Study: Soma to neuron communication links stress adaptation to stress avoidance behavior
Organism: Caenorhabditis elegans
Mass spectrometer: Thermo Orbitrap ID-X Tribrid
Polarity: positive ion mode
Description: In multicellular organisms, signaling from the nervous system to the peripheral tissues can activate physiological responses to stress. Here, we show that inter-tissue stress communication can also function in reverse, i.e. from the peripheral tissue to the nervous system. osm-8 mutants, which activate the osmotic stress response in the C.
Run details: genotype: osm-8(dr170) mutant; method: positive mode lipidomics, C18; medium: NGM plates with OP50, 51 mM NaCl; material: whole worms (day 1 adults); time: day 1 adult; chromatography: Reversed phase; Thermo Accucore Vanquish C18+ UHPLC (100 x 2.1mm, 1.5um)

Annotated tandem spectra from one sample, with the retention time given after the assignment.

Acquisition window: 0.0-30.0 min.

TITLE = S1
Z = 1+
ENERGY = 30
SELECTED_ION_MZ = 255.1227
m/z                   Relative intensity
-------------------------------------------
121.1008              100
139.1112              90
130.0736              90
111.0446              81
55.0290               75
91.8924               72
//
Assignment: The ion is C13H19O5+. Another ion of the same compound would help confirm this. Confidence 0.90. RT = 4.2 min.
Assigned peaks: m/z 111.0446 C6H7O2+; m/z 121.1008 C9H13+; m/z 139.1112 C9H15O+

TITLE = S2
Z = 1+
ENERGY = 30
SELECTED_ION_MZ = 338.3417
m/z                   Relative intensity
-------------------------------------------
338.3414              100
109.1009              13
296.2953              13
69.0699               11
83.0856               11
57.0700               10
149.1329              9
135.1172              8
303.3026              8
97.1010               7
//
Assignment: The ion is C22H44NO+. Likely class: Fatty Acyls. Confidence 1.00. RT = 3.8 min.
Assigned peaks: m/z 57.0700 C4H9+; m/z 69.0699 C5H9+; m/z 83.0856 C6H11+; m/z 97.1010 C7H13+; m/z 109.1009 C8H13+; m/z 135.1172 C10H15+; m/z 149.1329 C11H17+; m/z 338.3414 C22H44NO+ precursor

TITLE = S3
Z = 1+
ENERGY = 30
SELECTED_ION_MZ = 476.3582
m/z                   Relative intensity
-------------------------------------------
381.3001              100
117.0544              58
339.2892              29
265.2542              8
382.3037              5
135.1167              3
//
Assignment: Ion C25H50NO7+, likely [M+NH4]+ of C25H46O7; structure open. Confidence 0.99. RT = 3.8 min.
Candidates for C25H46O7 [M+NH4]+, with the chance of each: 0.09 CCCCCCCCCCCCCCCC(CC(=O)OC(CO)COC(C)=O)OC(C)=O; 0.91 other
Assigned peaks: m/z 117.0544 C5H9O3+; m/z 339.2892 C21H39O3+; m/z 381.3001 C23H41O4+ loss of C2H9NO3

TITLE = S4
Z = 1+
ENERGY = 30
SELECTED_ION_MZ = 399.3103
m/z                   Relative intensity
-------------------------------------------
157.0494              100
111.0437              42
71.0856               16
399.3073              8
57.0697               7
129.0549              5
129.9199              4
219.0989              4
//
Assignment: Ion C23H43O5+, likely [M+H]+ of C23H42O5; structure open. Likely class: Fatty Acyls. Confidence 0.97. RT = 4.4 min.
Assigned peaks: m/z 57.0697 C4H9+; m/z 71.0856 C5H11+; m/z 111.0437 C6H7O2+; m/z 129.0549 C6H9O3+; m/z 157.0494 C7H9O4+; m/z 399.3073 C23H43O5+ precursor

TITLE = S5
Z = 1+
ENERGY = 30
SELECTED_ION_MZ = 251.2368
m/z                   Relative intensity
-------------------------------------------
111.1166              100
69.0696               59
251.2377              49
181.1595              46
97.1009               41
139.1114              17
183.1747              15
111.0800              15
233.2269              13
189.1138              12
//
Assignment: The ion is C17H31O+. Confidence 0.96. RT = 3.7 min.
Assigned peaks: m/z 69.0696 C5H9+; m/z 97.1009 C7H13+; m/z 111.0800 C7H11O+; m/z 111.1166 C8H15+; m/z 139.1114 C9H15O+; m/z 183.1747 C12H23O+ loss of C5H8; m/z 233.2269 C17H29+ loss of H2O; m/z 251.2377 C17H31O+ precursor

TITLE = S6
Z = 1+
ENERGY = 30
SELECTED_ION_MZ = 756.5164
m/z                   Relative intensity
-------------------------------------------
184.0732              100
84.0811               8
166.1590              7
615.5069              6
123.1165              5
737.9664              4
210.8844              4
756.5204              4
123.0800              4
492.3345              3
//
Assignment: The ion is C41H75NO9P+. Likely class: Glycerophospholipids. Confidence 0.95. RT = 5.0 min.
Assigned peaks: m/z 84.0811 C5H10N+; m/z 123.1165 C9H15+; m/z 166.1590 C11H20N+; m/z 184.0732 C5H15NO4P+; m/z 756.5204 C41H75NO9P+ precursor

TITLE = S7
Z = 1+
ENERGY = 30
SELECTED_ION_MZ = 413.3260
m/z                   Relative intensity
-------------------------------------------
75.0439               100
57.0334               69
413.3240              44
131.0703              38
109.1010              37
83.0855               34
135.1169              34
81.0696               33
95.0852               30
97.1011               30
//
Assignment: The ion is C24H45O5+. Confidence 0.98. RT = 4.1 min.
Assigned peaks: m/z 57.0334 C3H5O+; m/z 75.0439 C3H7O2+; m/z 81.0696 C6H9+; m/z 83.0855 C6H11+; m/z 95.0852 C7H11+; m/z 97.1011 C7H13+; m/z 109.1010 C8H13+; m/z 131.0703 C6H11O3+; m/z 135.1169 C10H15+; m/z 413.3240 C24H45O5+ precursor

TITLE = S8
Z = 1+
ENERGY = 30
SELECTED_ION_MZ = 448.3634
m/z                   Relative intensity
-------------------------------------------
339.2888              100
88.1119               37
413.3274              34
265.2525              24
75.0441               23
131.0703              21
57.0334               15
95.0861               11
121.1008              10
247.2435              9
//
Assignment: The ion is C24H50NO6+. Likely class: Glycerolipids. Confidence 1.00. RT = 4.1 min.
Assigned peaks: m/z 57.0334 C3H5O+; m/z 75.0441 C3H7O2+; m/z 95.0861 C7H11+; m/z 121.1008 C9H13+; m/z 131.0703 C6H11O3+; m/z 339.2888 C21H39O3+

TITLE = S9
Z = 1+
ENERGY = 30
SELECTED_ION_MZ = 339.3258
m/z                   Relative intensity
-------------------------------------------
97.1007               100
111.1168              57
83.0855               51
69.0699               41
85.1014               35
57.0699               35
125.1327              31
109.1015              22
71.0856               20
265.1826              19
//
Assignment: The ion is C22H43O2+. Confidence 1.00. RT = 4.9 min.
Assigned peaks: m/z 57.0699 C4H9+; m/z 69.0699 C5H9+; m/z 71.0856 C5H11+; m/z 83.0855 C6H11+; m/z 85.1014 C6H13+; m/z 97.1007 C7H13+; m/z 109.1015 C8H13+; m/z 111.1168 C8H15+; m/z 125.1327 C9H17+

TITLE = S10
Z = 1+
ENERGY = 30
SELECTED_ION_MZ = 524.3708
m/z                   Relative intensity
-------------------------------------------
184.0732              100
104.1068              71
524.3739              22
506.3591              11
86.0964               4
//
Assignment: lysophosphatidylcholine; LPC 18:0; C26H54NO7P; [M+H]+. The spectrum gives chain length, not branching or attachment site. RT = 4.0 min.
Assigned peaks: m/z 86.0964 C5H12N+; m/z 104.1068 C5H14NO+; m/z 184.0732 C5H15NO4P+; m/z 506.3591 C26H53NO6P+ loss of H2O; m/z 524.3739 C26H55NO7P+ precursor

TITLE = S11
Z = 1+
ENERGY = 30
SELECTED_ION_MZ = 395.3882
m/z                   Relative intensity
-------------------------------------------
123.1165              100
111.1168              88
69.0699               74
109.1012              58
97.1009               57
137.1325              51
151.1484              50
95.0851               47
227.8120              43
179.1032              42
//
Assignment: The ion is C26H51O2+. Confidence 0.99. RT = 4.7 min.
Assigned peaks: m/z 69.0699 C5H9+; m/z 95.0851 C7H11+; m/z 97.1009 C7H13+; m/z 109.1012 C8H13+; m/z 111.1168 C8H15+; m/z 123.1165 C9H15+; m/z 137.1325 C10H17+; m/z 151.1484 C11H19+

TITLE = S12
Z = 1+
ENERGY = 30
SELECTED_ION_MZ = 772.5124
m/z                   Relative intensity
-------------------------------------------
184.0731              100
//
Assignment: Lipid PS 35:3 (C41H74NO10P, [M+H]+); chains and positions are not fixed. Confidence 0.95. RT = 4.2 min.
Assigned peaks: m/z 184.0731 C5H15NO4P+

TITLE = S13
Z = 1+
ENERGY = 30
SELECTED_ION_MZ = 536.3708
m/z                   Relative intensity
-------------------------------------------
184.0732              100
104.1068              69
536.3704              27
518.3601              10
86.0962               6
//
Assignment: LPC 19:1, C27H54NO7P, [M+H]+; lysophosphatidylcholine by its class-specific fragments. RT = 3.8 min.
Assigned peaks: m/z 86.0962 C5H12N+; m/z 104.1068 C5H14NO+; m/z 184.0732 C5H15NO4P+; m/z 518.3601 C27H53NO6P+ loss of H2O; m/z 536.3704 C27H55NO7P+ precursor

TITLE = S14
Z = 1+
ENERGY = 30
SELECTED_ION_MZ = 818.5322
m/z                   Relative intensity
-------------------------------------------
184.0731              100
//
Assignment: Lipid PC 38:8;O (C46H76NO9P, [M+H]+); chains and positions are not fixed. Confidence 0.94. RT = 4.6 min.
Assigned peaks: m/z 184.0731 C5H15NO4P+

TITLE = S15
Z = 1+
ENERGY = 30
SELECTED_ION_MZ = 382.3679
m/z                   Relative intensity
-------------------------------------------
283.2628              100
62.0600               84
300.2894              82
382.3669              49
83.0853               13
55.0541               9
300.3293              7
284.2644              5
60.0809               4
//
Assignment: Fragments are those of a N-acylethanolamine. Mass fits NAE 22:1, C24H47NO2, as [M+H]+. Double-bond position and branching are not determined. RT = 4.6 min.
Assigned peaks: m/z 55.0541 C4H7+; m/z 62.0600 C2H8NO+; m/z 83.0853 C6H11+; m/z 283.2628 C18H35O2+ loss of C6H13N; m/z 300.2894 C18H38NO2+ loss of C6H10; m/z 382.3669 C24H48NO2+ precursor

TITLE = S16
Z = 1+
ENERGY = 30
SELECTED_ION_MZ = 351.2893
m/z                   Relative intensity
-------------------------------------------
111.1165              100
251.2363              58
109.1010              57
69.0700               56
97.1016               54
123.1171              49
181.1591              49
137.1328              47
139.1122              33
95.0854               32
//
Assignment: The ion is C22H39O3+. Confidence 1.00. RT = 3.7 min.
Assigned peaks: m/z 69.0700 C5H9+; m/z 95.0854 C7H11+; m/z 97.1016 C7H13+; m/z 109.1010 C8H13+; m/z 111.1165 C8H15+; m/z 123.1171 C9H15+; m/z 137.1328 C10H17+; m/z 139.1122 C9H15O+; m/z 181.1591 C12H21O+; m/z 251.2363 C17H31O+

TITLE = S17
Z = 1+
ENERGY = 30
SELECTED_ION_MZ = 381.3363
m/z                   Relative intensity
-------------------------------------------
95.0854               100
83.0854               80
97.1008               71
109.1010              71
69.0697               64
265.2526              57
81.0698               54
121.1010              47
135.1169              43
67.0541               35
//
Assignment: The ion is C24H45O3+. Confidence 1.00. RT = 3.8 min.
Assigned peaks: m/z 67.0541 C5H7+; m/z 69.0697 C5H9+; m/z 81.0698 C6H9+; m/z 83.0854 C6H11+; m/z 95.0854 C7H11+; m/z 97.1008 C7H13+; m/z 109.1010 C8H13+; m/z 121.1010 C9H13+; m/z 135.1169 C10H15+; m/z 265.2526 C18H33O+

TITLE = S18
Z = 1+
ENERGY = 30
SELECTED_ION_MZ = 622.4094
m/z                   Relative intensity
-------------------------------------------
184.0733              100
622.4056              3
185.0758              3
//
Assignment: Ion C31H61NO9P+, likely [M]+ of C31H61NO9P; structure open. Likely class: Glycerophospholipids. Confidence 0.93. RT = 3.8 min.
Assigned peaks: m/z 184.0733 C5H15NO4P+; m/z 622.4056 C31H61NO9P+ precursor

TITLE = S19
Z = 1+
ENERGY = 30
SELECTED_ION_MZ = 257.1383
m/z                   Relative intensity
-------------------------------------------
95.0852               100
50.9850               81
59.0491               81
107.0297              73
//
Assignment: The ion is C13H21O5+. Another ion of the same compound would help confirm this. Confidence 0.94. RT = 4.8 min.
Assigned peaks: m/z 59.0491 C3H7O+; m/z 95.0852 C7H11+

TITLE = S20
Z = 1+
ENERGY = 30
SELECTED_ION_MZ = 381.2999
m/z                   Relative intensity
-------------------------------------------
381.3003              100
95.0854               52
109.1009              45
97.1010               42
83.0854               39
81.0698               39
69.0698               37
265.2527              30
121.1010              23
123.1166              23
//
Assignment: The ion is C23H41O4+. Likely class: Glycerolipids. Confidence 1.00. RT = 3.8 min.
Assigned peaks: m/z 69.0698 C5H9+; m/z 81.0698 C6H9+; m/z 83.0854 C6H11+; m/z 95.0854 C7H11+; m/z 97.1010 C7H13+; m/z 109.1009 C8H13+; m/z 121.1010 C9H13+; m/z 123.1166 C9H15+; m/z 265.2527 C18H33O+; m/z 381.3003 C23H41O4+ precursor

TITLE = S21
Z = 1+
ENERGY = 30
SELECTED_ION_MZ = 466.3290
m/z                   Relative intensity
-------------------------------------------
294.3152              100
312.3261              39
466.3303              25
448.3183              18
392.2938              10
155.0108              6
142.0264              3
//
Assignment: Ion C23H49NO6P+, likely [M+H]+ of C23H48NO6P; structure open. Likely class: Glycerophospholipids. Confidence 0.97. RT = 4.5 min.
Assigned peaks: m/z 155.0108 C3H8O5P+; m/z 294.3152 C20H40N+; m/z 312.3261 C20H42NO+; m/z 448.3183 C23H47NO5P+ loss of H2O; m/z 466.3303 C23H49NO6P+ precursor

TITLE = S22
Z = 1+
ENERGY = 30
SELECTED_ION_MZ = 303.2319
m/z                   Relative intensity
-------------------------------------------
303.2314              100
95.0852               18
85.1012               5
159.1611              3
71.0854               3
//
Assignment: The ion is C20H31O2+. Confidence 0.99. RT = 3.8 min.
Assigned peaks: m/z 71.0854 C5H11+; m/z 85.1012 C6H13+; m/z 95.0852 C7H11+; m/z 303.2314 C20H31O2+ precursor

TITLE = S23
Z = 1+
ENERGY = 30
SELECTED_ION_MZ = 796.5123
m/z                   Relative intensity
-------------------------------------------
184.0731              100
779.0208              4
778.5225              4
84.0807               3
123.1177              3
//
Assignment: The ion is C43H75NO10P+. Likely class: Glycerophospholipids. Confidence 0.98. RT = 4.3 min.
Candidates for C43H75NO10P [M]+, with the chance of each: 0.06 CCCc1cc(C)c(CCCCCCCCC(=O)OCC(COP(=O)(O)OCC[N+](C)(C)C)OC(=O)CCCCCCCCc2oc(CCC)c(C)c2C)o1 (in silico); 0.05 CCCc1cc(C)c(CCCCCCCCC(=O)OC(COC(=O)CCCCCCCCc2oc(CCC)c(C)c2C)COP(=O)(O)OCC[N+](C)(C)C)o1 (in silico); 0.89 other
Assigned peaks: m/z 184.0731 C5H15NO4P+

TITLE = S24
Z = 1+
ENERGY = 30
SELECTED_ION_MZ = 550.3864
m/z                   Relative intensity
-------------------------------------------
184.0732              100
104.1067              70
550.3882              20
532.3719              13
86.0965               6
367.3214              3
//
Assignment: [M+H]+ of LPC 20:1, C28H56NO7P (rule-based lipid annotation). RT = 4.1 min.
Assigned peaks: m/z 86.0965 C5H12N+; m/z 104.1067 C5H14NO+; m/z 184.0732 C5H15NO4P+; m/z 550.3882 C28H57NO7P+ precursor

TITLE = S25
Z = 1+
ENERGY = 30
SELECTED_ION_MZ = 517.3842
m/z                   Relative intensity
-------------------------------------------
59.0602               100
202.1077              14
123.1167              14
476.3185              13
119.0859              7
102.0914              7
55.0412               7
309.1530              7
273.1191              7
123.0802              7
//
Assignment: The ion is C27H53N2O7+. Another ion of the same compound would help confirm this. Confidence 0.91. RT = 3.7 min.
Assigned peaks: m/z 59.0602 C2H7N2+; m/z 102.0914 C5H12NO+; m/z 119.0859 C9H11+; m/z 123.0802 C8H11O+; m/z 123.1167 C9H15+; m/z 202.1077 C9H16NO4+

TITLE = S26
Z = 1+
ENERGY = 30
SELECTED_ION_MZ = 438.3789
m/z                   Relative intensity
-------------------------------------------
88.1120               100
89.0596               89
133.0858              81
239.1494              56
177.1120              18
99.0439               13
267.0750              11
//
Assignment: The ion is C23H52NO6+. Likely class: Organooxygen compounds. Confidence 0.96. RT = 3.7 min.
Assigned peaks: m/z 99.0439 C5H7O2+; m/z 239.1494 C10H23O6+

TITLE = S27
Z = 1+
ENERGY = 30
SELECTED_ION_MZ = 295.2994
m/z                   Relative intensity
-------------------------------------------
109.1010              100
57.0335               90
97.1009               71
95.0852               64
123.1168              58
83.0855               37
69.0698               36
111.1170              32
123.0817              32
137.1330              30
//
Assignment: The ion is C20H39O+. Confidence 0.99. RT = 4.9 min.
Assigned peaks: m/z 57.0335 C3H5O+; m/z 69.0698 C5H9+; m/z 83.0855 C6H11+; m/z 95.0852 C7H11+; m/z 97.1009 C7H13+; m/z 109.1010 C8H13+; m/z 111.1170 C8H15+; m/z 123.1168 C9H15+; m/z 137.1330 C10H17+

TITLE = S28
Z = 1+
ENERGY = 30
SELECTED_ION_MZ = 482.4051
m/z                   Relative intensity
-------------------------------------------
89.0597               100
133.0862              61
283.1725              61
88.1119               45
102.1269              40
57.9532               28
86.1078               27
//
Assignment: The ion is C25H56NO7+. Likely class: Organooxygen compounds. Confidence 0.98. RT = 5.0 min

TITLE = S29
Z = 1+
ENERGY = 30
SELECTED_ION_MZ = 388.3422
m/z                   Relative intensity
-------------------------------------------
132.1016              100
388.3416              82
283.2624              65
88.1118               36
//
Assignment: The ion is C22H46NO4+. Confidence 0.92. RT = 4.2 min.
Candidates for C22H45NO4 [M+H]+, with the chance of each: 0.16 2-[bis(2-hydroxyethyl)amino]ethyl hexadecanoate, CCCCCCCCCCCCCCCC(=O)OCCN(CCO)CCO; 0.84 other
Assigned peaks: m/z 88.1118 C5H14N+; m/z 132.1016 C6H14NO2+; m/z 283.2624 C18H35O2+; m/z 388.3416 C22H46NO4+ precursor

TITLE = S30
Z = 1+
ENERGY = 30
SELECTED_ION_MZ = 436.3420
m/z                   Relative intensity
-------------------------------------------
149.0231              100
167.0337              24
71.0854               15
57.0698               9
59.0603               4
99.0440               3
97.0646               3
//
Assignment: Ion C26H46NO4+, likely [M+NH4]+ of C26H42O4; structure open. Likely class: Benzene and substituted derivatives. Confidence 0.97. RT = 4.9 min.
Assigned peaks: m/z 57.0698 C4H9+; m/z 71.0854 C5H11+; m/z 149.0231 C8H5O3+; m/z 167.0337 C8H7O4+

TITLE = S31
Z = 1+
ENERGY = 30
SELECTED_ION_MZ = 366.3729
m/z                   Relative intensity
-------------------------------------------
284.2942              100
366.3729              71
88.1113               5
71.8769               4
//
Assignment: The ion is C24H48NO+. Confidence 0.95. RT = 5.0 min.
Assigned peaks: m/z 88.1113 C5H14N+; m/z 284.2942 C18H38NO+ loss of C6H10; m/z 366.3729 C24H48NO+ precursor

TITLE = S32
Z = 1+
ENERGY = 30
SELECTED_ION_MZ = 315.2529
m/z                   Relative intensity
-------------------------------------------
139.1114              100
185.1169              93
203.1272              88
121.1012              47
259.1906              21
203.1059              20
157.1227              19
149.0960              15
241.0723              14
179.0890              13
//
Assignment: Formula C18H34O4, ion [M+H]+. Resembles Dibutyl sebacate (CCCCOC(=O)CCCCCCCCC(=O)OCCCC) but not peak for peak; possibly an isomer. Class: Fatty Acyls. RT = 3.8 min.
Assigned peaks: m/z 121.1012 C9H13+; m/z 139.1114 C9H15O+; m/z 149.0960 C10H13O+; m/z 157.1227 C9H17O2+; m/z 185.1169 C10H17O3+; m/z 203.1272 C10H19O4+; m/z 259.1906 C14H27O4+ loss of C4H8

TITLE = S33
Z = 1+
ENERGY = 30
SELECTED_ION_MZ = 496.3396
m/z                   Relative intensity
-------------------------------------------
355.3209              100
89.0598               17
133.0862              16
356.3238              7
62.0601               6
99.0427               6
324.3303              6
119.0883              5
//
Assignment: LPE 19:0, C24H50NO7P, [M+H]+; lysophosphatidylethanolamine by its class-specific fragments. RT = 4.6 min.
Assigned peaks: m/z 62.0601 C2H8NO+; m/z 355.3209 C22H43O3+

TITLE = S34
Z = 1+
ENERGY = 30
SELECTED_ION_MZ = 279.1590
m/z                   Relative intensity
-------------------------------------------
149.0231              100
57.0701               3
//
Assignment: The ion is C16H23O4+. Likely class: Benzene and substituted derivatives. Confidence 1.00. RT = 4.1 min.
Assigned peaks: m/z 149.0231 C8H5O3+

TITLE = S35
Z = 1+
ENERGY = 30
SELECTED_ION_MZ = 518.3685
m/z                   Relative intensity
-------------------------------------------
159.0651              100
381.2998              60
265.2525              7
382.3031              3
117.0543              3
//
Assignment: The ion is C27H52NO8+. Confidence 1.00. RT = 4.1 min.
Assigned peaks: m/z 159.0651 C7H11O4+; m/z 265.2525 C18H33O+; m/z 381.2998 C23H41O4+

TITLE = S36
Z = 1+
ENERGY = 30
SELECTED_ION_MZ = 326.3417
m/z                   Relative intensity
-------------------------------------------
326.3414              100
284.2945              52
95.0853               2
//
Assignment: Ion C21H44NO+, likely [M+H]+ of C21H43NO; structure open. Confidence 0.87. RT = 4.0 min.
Candidates for C21H43NO [M+H]+, with the chance of each: 0.22 N-propan-2-yloctadecanamide, CCCCCCCCCCCCCCCCCC(=O)NC(C)C; 0.78 other
Assigned peaks: m/z 284.2945 C18H38NO+ loss of C3H6; m/z 326.3414 C21H44NO+ precursor

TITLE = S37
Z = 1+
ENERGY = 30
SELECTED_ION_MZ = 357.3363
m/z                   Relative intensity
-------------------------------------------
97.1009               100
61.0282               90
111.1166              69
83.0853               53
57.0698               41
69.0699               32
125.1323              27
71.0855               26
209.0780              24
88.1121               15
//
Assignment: Ion C22H45O3+, likely [M+H]+ of C22H44O3; structure open. Confidence 0.98. RT = 4.9 min.
Candidates for C22H44O3 [M+H]+, with the chance of each: 0.23 20-hydroxyicosyl acetate, CC(=O)OCCCCCCCCCCCCCCCCCCCCO; 0.77 other
Assigned peaks: m/z 57.0698 C4H9+; m/z 61.0282 C2H5O2+; m/z 69.0699 C5H9+; m/z 71.0855 C5H11+; m/z 83.0853 C6H11+; m/z 97.1009 C7H13+; m/z 111.1166 C8H15+; m/z 125.1323 C9H17+

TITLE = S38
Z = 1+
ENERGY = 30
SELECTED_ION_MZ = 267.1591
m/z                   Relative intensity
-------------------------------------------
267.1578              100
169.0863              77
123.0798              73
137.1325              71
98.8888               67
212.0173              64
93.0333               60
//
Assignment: The ion is C15H23O4+. Confidence 0.94. RT = 4.9 min.
Assigned peaks: m/z 93.0333 C6H5O+; m/z 123.0798 C8H11O+; m/z 137.1325 C10H17+; m/z 169.0863 C9H13O3+ loss of C6H10O; m/z 267.1578 C15H23O4+ precursor
